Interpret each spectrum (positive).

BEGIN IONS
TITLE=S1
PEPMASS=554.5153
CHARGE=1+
79.0548 4
81.0701 7 C6H9+
83.0856 5 C6H11+
93.0699 7 C7H9+
95.0857 8 C7H11+
97.1019 4
107.0862 4
109.1015 4 C8H13+
121.1012 10 C9H13+
135.1170 6 C10H15+
149.1335 2
247.2440 4
264.2686 15 C18H34N+
272.2593 8 C16H34NO2+
282.2793 25 C18H36NO+
518.4927 7 C34H64NO2+ (loss of 2 H2O)
536.5039 100 C34H66NO3+ (loss of H2O)
554.5136 9 C34H68NO4+ precursor
END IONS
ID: C34H68NO4+; most likely C34H67NO4 as [M+H]+. No structure assigned. Elutes at 308 s. Collision energy 30.

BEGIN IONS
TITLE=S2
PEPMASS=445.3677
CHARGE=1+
71.0857 8 C5H11+
81.0700 7 C6H9+
83.0857 8 C6H11+
85.1013 6 C6H13+
95.0856 7 C7H11+
97.1014 7 C7H13+
107.0854 4
109.1014 6 C8H13+
111.1171 5 C8H15+
119.0491 4
123.1169 3
139.0755 21 C8H11O2+
147.0442 100 C9H7O2+
149.1329 4
151.0753 3
163.1483 4
165.0548 63 C9H9O3+
165.0889 4
289.2903 4
307.2998 6 C21H39O+
417.3744 4
445.3684 12 C29H49O3+ precursor
END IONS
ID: Composition C29H49O3+; not identified further. Elutes at 313 s. Collision energy 30.

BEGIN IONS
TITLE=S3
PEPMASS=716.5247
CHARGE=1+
71.0857 8 C5H11+
79.0544 3
81.0700 19 C6H9+
83.0856 6 C6H11+
85.1013 7 C6H13+
93.0700 4 C7H9+
95.0856 19 C7H11+
97.1013 4
107.0858 3
109.1013 10 C8H13+
121.1013 3
123.1169 7 C9H15+
133.1013 2
137.1326 3
239.2368 4
263.2371 3
306.2794 5 C20H36NO+
313.2733 2
337.2750 2
575.5038 100 C37H67O4+
END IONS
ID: Lipid: PE 34:2 (C39H74NO8P, [M+H]+). Elutes at 308 s. Collision energy 30.

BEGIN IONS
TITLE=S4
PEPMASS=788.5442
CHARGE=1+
71.0857 6 C5H11+
79.0544 3
81.0700 16 C6H9+
83.0856 5 C6H11+
85.1013 5 C6H13+
86.0966 2
88.0394 3
93.0700 3
95.0856 16 C7H11+
97.1013 5 C7H13+
107.0856 2
109.1013 8 C8H13+
121.1014 2
123.1169 5 C9H15+
184.0735 22
185.0770 9
186.0780 11
263.2372 3
337.2739 3
341.3057 4
350.2694 4 C21H36NO3+
603.5350 100 C39H71O4+
END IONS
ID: Level 3: PS 36:2 | C42H78NO10P | [M+H]+. Only the total of carbons and double bonds is known. Elutes at 300 s. Collision energy 30.

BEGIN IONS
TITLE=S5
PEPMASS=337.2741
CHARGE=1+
79.0544 5 C6H7+
81.0700 27 C6H9+
83.0856 12 C6H11+
91.0544 3 C7H7+
93.0700 7 C7H9+
95.0857 27 C7H11+
97.1013 9 C7H13+
107.0856 5 C8H11+
109.1013 15 C8H13+
119.0857 4 C9H11+
121.1013 7 C9H13+
123.1170 8 C9H15+
133.1014 4 C10H13+
135.1169 4 C10H15+
137.1329 3 C10H17+
147.1169 4 C11H15+
149.1323 3 C11H17+
161.1330 3 C12H17+
163.1483 4 C12H19+
245.2269 5 C18H29+ (loss of C3H8O3)
263.2373 9 C18H31O+ (loss of C3H6O2)
337.2739 100 C21H37O3+ precursor
END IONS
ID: Composition C21H37O3+; not identified further. Possibly formed in the source. Elutes at 301 s. Collision energy 30.

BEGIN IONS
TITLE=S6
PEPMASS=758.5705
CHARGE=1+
86.0965 9 C5H12N+
125.0000 4 C2H6O4P+
184.0735 100 C5H15NO4P+
758.5698 6 C42H81NO8P+ precursor
END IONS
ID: Lipid PC 34:2 (C42H80NO8P, [M+H]+); chains and positions are not fixed. Elutes at 299 s. Collision energy 30.

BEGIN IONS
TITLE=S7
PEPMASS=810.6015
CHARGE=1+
86.0965 10 C5H12N+
125.0000 5 C2H6O4P+
184.0735 100 C5H15NO4P+
810.6010 6 C46H85NO8P+ precursor
END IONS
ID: C46H85NO8P+; most likely C46H84NO8P as [M+H]+. No structure assigned. Class: Glycerophospholipids. Elutes at 309 s. Collision energy 30.

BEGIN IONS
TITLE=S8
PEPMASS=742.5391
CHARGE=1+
79.0543 3
81.0700 15 C6H9+
83.0856 7 C6H11+
93.0699 4
95.0856 15 C7H11+
97.1013 5 C7H13+
107.0856 3
109.1013 8 C8H13+
111.1169 2
121.1013 5 C9H13+
123.1169 4 C9H15+
135.1169 4 C10H15+
149.1328 2
263.2372 3
265.2528 4 C18H33O+
306.2792 4
601.5192 100 C39H69O4+
END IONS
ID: phosphatidylethanolamine; PE 36:3; C41H76NO8P; [M+H]+. Elutes at 311 s. Collision energy 30.

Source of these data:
Source: Arabidopsis thaliana
Mass spectrometer: Thermo Q Exactive HF hybrid Orbitrap
This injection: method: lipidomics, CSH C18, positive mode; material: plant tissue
Dataset: Arabidopsis Nit1 knockout metabolomics
